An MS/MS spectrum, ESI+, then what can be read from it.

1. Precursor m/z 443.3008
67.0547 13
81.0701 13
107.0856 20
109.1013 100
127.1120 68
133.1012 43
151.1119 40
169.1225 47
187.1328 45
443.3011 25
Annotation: Ion formula probably C24H43O7+. It comes off at 9.3 min.

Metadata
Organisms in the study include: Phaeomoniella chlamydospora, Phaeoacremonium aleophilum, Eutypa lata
Mass spectrometer: Q Exactive
Study design: Non-targeted metabolomics of extracts from cultures of grapevine trunk disease fungi, aimed at detecting siderophores. Runs include culture extracts, blanks and pooled QC samples.
Material: fungal culture extract
Dataset: Fungal Siderophores
Accession: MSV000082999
